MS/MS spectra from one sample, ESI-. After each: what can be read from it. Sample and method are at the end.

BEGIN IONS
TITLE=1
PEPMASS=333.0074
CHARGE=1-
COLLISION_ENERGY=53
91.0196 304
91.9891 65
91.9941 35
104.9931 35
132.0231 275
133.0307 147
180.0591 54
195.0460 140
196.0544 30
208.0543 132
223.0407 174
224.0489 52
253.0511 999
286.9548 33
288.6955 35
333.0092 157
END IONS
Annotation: Likely formula C15H10O7S ([M-H]-, ion C15H9O7S-). Estimated probability 0.99. Observed at 101 s.
Structure candidates for C15H10O7S [M-H]-, most likely first: [3-(4-hydroxyphenyl)-4-oxochromen-7-yl] hydrogen sulfate, O=c1c(-c2ccc(O)cc2)coc2cc(OS(=O)(=O)O)ccc12 (6%) | Daidzein 4'-sulfate, O=c1c(-c2ccc(OS(=O)(=O)O)cc2)coc2cc(O)ccc12 (6%) | none of these (88%)
Peak assignments: 333.0092: C15H9O7S- (precursor) | 253.0511: C15H9O4- | 195.0460: C13H7O2- | 133.0307: C8H5O2-

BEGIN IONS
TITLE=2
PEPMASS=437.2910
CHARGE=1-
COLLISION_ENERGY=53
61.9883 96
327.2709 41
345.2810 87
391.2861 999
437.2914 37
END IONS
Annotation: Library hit: Deoxycholic acid; C24H40O4; [M+HCOO]-; C(C)(CCC(=O)O)C1CCC2C3CCC4CC(O)CCC4(C)C3CC(O)C12C. Ambiguous: Isodeoxycholic acid (CC(CCC(=O)O)C1CCC2C3C(O)CC4CCCCC4(C)C3CC(O)C12C) fits too. Compound class: Lipids and lipid-like molecules > Steroids and steroid derivatives. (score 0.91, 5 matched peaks). Observed at 77 s.
Peak assignments: 437.2914: C25H41O6- (precursor) | 391.2861: C24H39O4- | 345.2810: C23H37O2-

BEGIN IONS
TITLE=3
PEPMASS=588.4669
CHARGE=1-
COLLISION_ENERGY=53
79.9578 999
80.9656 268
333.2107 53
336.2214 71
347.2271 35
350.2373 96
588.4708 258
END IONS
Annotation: Likely formula C33H67NO5S ([M-H]-, ion C33H66NO5S-). Class: Fatty Acyls. Estimated probability 0.98. Observed at 55 s.
Structure candidates for C33H67NO5S [M-H]-, most likely first: 3-hydroxy-2-(pentadecanoylamino)octadecane-1-sulfonic acid, CCCCCCCCCCCCCCCC(O)C(CS(=O)(=O)O)NC(=O)CCCCCCCCCCCCCC (7%) | 2-(hexadecanoylamino)-3-hydroxyheptadecane-1-sulfonic acid, CCCCCCCCCCCCCCCC(=O)NC(CS(=O)(=O)O)C(O)CCCCCCCCCCCCCC (4%) | none of these (89%)
Peak assignments: 588.4708: C33H66NO5S- (precursor) | 350.2373: C17H36NO4S- | 336.2214: C16H34NO4S- | 333.2107: C17H33O4S- | 80.9656: HO3S-

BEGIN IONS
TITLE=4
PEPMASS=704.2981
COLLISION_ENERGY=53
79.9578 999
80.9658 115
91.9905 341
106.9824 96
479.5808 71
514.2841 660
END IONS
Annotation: No confident match or formula. Observed at 386 s.

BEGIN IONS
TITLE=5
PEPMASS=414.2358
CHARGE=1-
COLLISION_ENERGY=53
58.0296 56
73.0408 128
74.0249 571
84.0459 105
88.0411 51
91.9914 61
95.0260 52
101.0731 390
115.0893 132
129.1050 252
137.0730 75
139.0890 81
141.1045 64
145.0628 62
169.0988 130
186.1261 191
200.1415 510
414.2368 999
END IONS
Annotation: Likely formula C18H33N5O6 ([M-H]-, ion C18H32N5O6-). Class: Polypeptides. Estimated probability 0.95. Observed at 533 s.
Structure candidates for C18H33N5O6 [M-H]-, most likely first: CCC(C)C(N)C(=O)NCC(=O)NC(C(=O)NC(C)C(=O)NCC(=O)O)C(C)C (15%) | CC(NC(=O)C(N)C(C)C)C(=O)NC(C(=O)NC(C)C(=O)NCC(=O)O)C(C)C (7%) | CC(C)CC(N)C(=O)NCC(=O)NC(C(=O)NC(C)C(=O)NCC(=O)O)C(C)C (in silico) (3%) | none of these (75%)
Peak assignments: 414.2368: C18H32N5O6- (precursor) | 200.1415: C9H18N3O2- | 169.0988: C8H13N2O2- | 145.0628: C5H9N2O3- | 137.0730: C7H9N2O- | 101.0731: C4H9N2O- | 95.0260: C4H3N2O- | 88.0411: C3H6NO2- | 84.0459: C4H6NO- | 74.0249: C2H4NO2- | 73.0408: C2H5N2O- | 58.0296: C2H4NO-

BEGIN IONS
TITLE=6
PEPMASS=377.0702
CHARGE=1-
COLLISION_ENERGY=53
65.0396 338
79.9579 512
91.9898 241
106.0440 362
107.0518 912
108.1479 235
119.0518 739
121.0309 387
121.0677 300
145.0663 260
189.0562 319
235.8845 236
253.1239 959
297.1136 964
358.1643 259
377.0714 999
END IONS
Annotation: Likely formula C18H18O7S ([M-H]-, ion C18H17O7S-). Estimated probability 0.95. Observed at 425 s.
Structure candidates for C18H18O7S [M-H]-, most likely first: Enterolactone 3''-sulfate, O=C1OCC(Cc2cccc(OS(=O)(=O)O)c2)C1Cc1cccc(O)c1 (30%) | Enterolactone 3'-sulfate, O=C1OCC(Cc2cccc(O)c2)C1Cc1cccc(OS(=O)(=O)O)c1 (16%) | none of these (54%)
Peak assignments: 377.0714: C18H17O7S- (precursor) | 297.1136: C18H17O4- | 253.1239: C17H17O2- | 189.0562: C11H9O3- | 145.0663: C10H9O- | 65.0396: C5H5-

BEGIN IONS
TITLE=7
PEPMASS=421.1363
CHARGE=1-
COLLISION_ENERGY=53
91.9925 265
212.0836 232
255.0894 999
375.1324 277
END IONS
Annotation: Ion formula C18H21N4O8-; adduct and structure open. Class: Pteridines and derivatives. Estimated probability 0.99. Observed at 294 s.
Peak assignments: 375.1324: C17H19N4O6- | 255.0894: C13H11N4O2- | 212.0836: C12H10N3O-

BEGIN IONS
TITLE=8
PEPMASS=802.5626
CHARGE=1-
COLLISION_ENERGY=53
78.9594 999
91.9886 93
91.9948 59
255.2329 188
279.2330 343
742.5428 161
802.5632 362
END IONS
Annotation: Head-group and chain ions give phosphatidylcholine: PC 16:0_18:2, C42H80NO8P, [M+HCOO]-. Observed at 494 s.
Peak assignments: 802.5632: C43H81NO10P- (precursor) | 279.2330: C18H31O2- | 255.2329: C16H31O2- | 78.9594: O3P-

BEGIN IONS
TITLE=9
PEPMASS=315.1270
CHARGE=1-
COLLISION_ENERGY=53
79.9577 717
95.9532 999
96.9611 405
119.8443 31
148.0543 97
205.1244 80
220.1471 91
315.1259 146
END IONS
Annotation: Likely formula C15H24O5S ([M-H]-, ion C15H23O5S-). Estimated probability 0.98. Observed at 45 s.
Peak assignments: 315.1259: C15H23O5S- (precursor) | 205.1244: C13H17O2- | 96.9611: HO4S-

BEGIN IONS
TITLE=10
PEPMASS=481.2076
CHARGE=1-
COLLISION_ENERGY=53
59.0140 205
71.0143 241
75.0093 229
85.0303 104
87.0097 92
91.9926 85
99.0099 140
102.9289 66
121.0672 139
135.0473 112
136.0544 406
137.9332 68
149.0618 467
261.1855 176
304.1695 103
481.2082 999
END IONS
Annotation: Likely formula C24H34O10 ([M-H]-, ion C24H33O10-). Estimated probability 0.97. Observed at 170 s.
Peak assignments: 481.2082: C24H33O10- (precursor) | 261.1855: C17H25O2- | 149.0618: C9H9O2- | 87.0097: C3H3O3- | 85.0303: C4H5O2- | 75.0093: C2H3O3- | 71.0143: C3H3O2- | 59.0140: C2H3O2-

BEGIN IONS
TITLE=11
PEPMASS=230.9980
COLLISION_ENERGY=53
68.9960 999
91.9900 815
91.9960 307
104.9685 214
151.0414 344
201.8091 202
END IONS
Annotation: Unknown. Observed at 313 s.

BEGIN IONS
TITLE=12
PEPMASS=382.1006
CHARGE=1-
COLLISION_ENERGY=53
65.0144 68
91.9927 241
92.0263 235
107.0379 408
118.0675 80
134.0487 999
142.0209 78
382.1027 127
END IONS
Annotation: Ion formula C14H16N5O8-; adduct and structure open. Class: Purine nucleosides. Estimated probability 1.00. Observed at 485 s.
Structure candidates for C14H17N5O8 [M-H]-, most likely first: S-N6-succinyladenosine, O=C(O)CC(Nc1ncnc2c1ncn2C1OC(CO)C(O)C1O)C(=O)O (37%) | none of these (63%)
Peak assignments: 382.1027: C14H16N5O8- (precursor) | 134.0487: C7H6N2O-• | 107.0379: C6H5NO-• | 92.0263: C4H2N3- | 65.0144: C3HN2-

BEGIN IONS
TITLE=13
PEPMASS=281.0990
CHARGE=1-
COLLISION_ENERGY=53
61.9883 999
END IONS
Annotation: Tentative composition C9H17N2O8-. Estimated probability 0.76. Observed at 101 s.

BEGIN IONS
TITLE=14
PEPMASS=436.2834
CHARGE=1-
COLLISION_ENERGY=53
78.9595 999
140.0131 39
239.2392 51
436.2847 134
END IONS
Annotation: Likely formula C21H44NO6P ([M-H]-, ion C21H43NO6P-). Estimated probability 1.00. Observed at 461 s.
Peak assignments: 436.2847: C21H43NO6P- (precursor) | 239.2392: C16H31O- | 78.9595: O3P-

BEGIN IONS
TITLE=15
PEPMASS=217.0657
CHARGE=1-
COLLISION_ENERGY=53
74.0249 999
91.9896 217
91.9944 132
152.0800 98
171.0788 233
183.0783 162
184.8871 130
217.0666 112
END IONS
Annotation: Likely formula C8H14N2O3S ([M-H]-, ion C8H13N2O3S-). Class: Carboxylic acids and derivatives. Estimated probability 0.96. Observed at 94 s.
Structure candidates for C8H14N2O3S [M-H]-, most likely first: CC1(C)SCNC1C(=O)NCC(=O)O (in silico) (15%) | none of these (85%)
Peak assignments: 217.0666: C8H13N2O3S- (precursor) | 183.0783: C8H11N2O3- | 74.0249: C2H4NO2-

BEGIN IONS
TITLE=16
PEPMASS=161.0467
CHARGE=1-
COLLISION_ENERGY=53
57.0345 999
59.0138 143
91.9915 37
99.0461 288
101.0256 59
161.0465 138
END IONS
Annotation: Likely formula C6H10O5 ([M-H]-, ion C6H9O5-). Estimated probability 0.90. Observed at 130 s.
Structure candidates for C6H10O5 [M-H]-, most likely first: Meglutol, CC(O)(CC(=O)O)CC(=O)O (31%) | 3-Hydroxyadipic acid, O=C(O)CCC(O)CC(=O)O (4%) | none of these (65%)
Peak assignments: 161.0465: C6H9O5- (precursor) | 99.0461: C5H7O2- | 59.0138: C2H3O2- | 57.0345: C3H5O-

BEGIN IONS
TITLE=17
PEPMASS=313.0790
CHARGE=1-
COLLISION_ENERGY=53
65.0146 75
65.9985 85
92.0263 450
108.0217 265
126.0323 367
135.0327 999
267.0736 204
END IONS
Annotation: Ion formula C11H13N4O7-; adduct and structure open. Class: Purine nucleosides. Estimated probability 1.00. Observed at 441 s.
Peak assignments: 267.0736: C10H11N4O5- | 135.0327: C7H5NO2-• | 126.0323: C6H6O3-• | 108.0217: C6H4O2-• | 92.0263: C4H2N3- | 65.9985: C3NO- | 65.0146: C3HN2-

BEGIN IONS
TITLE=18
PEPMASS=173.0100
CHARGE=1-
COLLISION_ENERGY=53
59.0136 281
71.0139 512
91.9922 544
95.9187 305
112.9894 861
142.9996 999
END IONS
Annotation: Ion formula C6H5O6-; adduct and structure open. Estimated probability 0.91. Observed at 471 s.
Peak assignments: 142.9996: C5H3O5- | 71.0139: C3H3O2- | 59.0136: C2H3O2-

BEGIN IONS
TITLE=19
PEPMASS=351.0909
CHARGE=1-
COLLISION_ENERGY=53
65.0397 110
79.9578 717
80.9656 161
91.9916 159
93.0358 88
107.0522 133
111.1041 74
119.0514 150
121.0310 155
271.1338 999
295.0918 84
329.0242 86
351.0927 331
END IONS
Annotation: Likely formula C17H20O6S ([M-H]-, ion C17H19O6S-). Estimated probability 0.96. Observed at 117 s.
Peak assignments: 351.0927: C17H19O6S- (precursor) | 271.1338: C17H19O3- | 80.9656: HO3S- | 65.0397: C5H5-

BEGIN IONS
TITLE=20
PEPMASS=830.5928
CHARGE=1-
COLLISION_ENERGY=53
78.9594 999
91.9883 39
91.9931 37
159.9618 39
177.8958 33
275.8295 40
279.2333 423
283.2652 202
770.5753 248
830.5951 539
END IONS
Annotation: phosphatidylcholine; PC 18:0_18:2; C44H84NO8P; [M+HCOO]-. Observed at 494 s.
Peak assignments: 830.5951: C45H85NO10P- (precursor) | 283.2652: C18H35O2- | 279.2333: C18H31O2- | 78.9594: O3P-

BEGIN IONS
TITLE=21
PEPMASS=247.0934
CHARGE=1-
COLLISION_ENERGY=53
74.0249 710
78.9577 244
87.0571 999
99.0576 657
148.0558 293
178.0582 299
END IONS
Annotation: Ion formula C9H15N2O6-; adduct and structure open. Estimated probability 0.98. Observed at 372 s.
Peak assignments: 87.0571: C3H7N2O- | 74.0249: C2H4NO2-

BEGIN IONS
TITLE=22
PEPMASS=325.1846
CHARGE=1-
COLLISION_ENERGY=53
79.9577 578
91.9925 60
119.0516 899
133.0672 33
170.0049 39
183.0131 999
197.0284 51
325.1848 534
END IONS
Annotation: Likely formula C18H30O3S ([M-H]-, ion C18H29O3S-). Class: Benzene and substituted derivatives. Estimated probability 0.98. Observed at 54 s.
Structure candidates for C18H30O3S [M-H]-, most likely first: 4-dodecan-3-ylbenzenesulfonic acid, CCCCCCCCCC(CC)c1ccc(S(=O)(=O)O)cc1 (14%) | 2-dodecan-3-ylbenzenesulfonic acid, CCCCCCCCCC(CC)c1ccccc1S(=O)(=O)O (5%) | 4-dodecan-2-ylbenzenesulfonic acid, CCCCCCCCCCC(C)c1ccc(S(=O)(=O)O)cc1 (5%) | none of these (76%)
Peak assignments: 325.1848: C18H29O3S- (precursor) | 197.0284: C9H9O3S- | 183.0131: C8H7O3S-

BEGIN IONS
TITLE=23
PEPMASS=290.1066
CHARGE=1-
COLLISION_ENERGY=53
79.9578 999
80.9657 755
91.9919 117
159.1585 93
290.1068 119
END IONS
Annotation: Ion formula C12H20NO5S-; adduct and structure open. Estimated probability 0.91. Observed at 160 s.
Peak assignments: 290.1068: C12H20NO5S- (precursor) | 80.9657: HO3S-

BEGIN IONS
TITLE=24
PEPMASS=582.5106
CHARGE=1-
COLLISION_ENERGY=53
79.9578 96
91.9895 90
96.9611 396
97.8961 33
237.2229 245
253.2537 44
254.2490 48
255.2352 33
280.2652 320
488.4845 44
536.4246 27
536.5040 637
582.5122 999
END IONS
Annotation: Ion formula C35H68NO5-; adduct and structure open. Class: Sphingolipids. Estimated probability 1.00. Observed at 54 s.
Peak assignments: 582.5122: C35H68NO5- (precursor) | 536.5040: C34H66NO3- | 488.4845: C33H62NO- | 280.2652: C18H34NO- | 254.2490: C16H32NO- | 253.2537: C17H33O- | 237.2229: C16H29O-

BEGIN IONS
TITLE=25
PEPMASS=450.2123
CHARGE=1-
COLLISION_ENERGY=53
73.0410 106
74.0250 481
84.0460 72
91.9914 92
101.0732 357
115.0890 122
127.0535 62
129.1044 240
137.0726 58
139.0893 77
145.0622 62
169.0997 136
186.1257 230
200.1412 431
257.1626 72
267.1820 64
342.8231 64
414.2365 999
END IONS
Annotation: Likely formula C18H33N5O6 ([M+Cl]-, ion C18H33ClN5O6-). Class: Polypeptides. Estimated probability 0.95. Observed at 533 s.
Structure candidates for C18H33N5O6 [M+Cl]-, most likely first: CCC(C)C(N)C(=O)NCC(=O)NC(C(=O)NC(C)C(=O)NCC(=O)O)C(C)C (10%) | CC(C)CC(N)C(=O)NCC(=O)NC(C(=O)NC(C)C(=O)NCC(=O)O)C(C)C (in silico) (8%) | none of these (82%)
Peak assignments: 414.2365: C18H32N5O6- | 257.1626: C11H21N4O3- | 200.1412: C9H18N3O2- | 186.1257: C8H16N3O2- | 145.0622: C5H9N2O3- | 137.0726: C7H9N2O- | 129.1044: C6H13N2O- | 91.9914: C2H3ClNO- | 84.0460: C4H6NO- | 74.0250: C2H4NO2- | 73.0410: C2H5N2O-

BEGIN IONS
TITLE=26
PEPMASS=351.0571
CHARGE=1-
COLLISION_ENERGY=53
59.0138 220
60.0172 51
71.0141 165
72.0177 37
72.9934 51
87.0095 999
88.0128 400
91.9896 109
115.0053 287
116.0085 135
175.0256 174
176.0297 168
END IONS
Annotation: Ion formula C12H15O12-; adduct and structure open. Estimated probability 1.00. Observed at 468 s.
Structure candidates for C6H8O6 [2M-H]-, most likely first: Ascorbic acid, O=C1OC(C(O)CO)C(O)=C1O (30%) | 1,5,6-trihydroxyhexane-2,3,4-trione, O=C(CO)C(=O)C(=O)C(O)CO (25%) | 2-oxopropanoyl 2,3-dihydroxypropanoate, CC(=O)C(=O)OC(=O)C(O)CO (12%) | 5-dehydro-4-deoxy-glucuronic acid, O=CC(O)C(O)CC(=O)C(=O)O (10%) | none of these (23%)
Peak assignments: 175.0256: C6H7O6- | 87.0095: C3H3O3- | 72.9934: C2HO3- | 71.0141: C3H3O2- | 59.0138: C2H3O2-

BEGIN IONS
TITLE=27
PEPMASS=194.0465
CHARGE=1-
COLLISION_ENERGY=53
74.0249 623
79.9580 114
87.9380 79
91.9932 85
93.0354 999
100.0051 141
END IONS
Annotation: [M-H]- of C9H9NO4: 4-Hydroxyhippuric acid, O=C(O)CNC(=O)c1ccc(O)cc1. Class: Carboxylic acids and derivatives. Estimated probability 0.93. Observed at 202 s.
Structure candidates for C9H9NO4 [M-H]-, most likely first: 4-Hydroxyhippuric acid, O=C(O)CNC(=O)c1ccc(O)cc1 (93%) | none of these (7%)
Peak assignments: 100.0051: C3H2NO3- | 93.0354: C6H5O- | 74.0249: C2H4NO2- glycinate

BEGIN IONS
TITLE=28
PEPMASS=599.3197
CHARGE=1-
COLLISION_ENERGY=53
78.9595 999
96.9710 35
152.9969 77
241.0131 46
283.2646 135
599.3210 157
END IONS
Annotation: LPI 18:0, C27H53O12P, [M-H]-; lysophosphatidylinositol by its class-specific fragments. Observed at 468 s.
Peak assignments: 599.3210: C27H52O12P- (precursor) | 283.2646: C18H35O2- | 241.0131: C6H10O8P- | 152.9969: C3H6O5P- | 78.9595: O3P-

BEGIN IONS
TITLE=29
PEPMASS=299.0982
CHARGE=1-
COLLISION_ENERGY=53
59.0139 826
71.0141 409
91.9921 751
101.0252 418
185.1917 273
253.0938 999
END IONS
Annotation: Ion formula C10H19O10-; adduct and structure open. Estimated probability 1.00. Observed at 514 s.
Peak assignments: 253.0938: C9H17O8- | 101.0252: C4H5O3- | 71.0141: C3H3O2- | 59.0139: C2H3O2-

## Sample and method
Acquired on: Thermo Q Exactive Orbitrap
Run details: run type: pooled QC; material: Duodenum; treatment group: Quality Control; chromatography: HILIC; Merck SeQuant ZIC-HILIC (150 x 2.1 mm, 5 µm); sample source: Quality Control
Dataset: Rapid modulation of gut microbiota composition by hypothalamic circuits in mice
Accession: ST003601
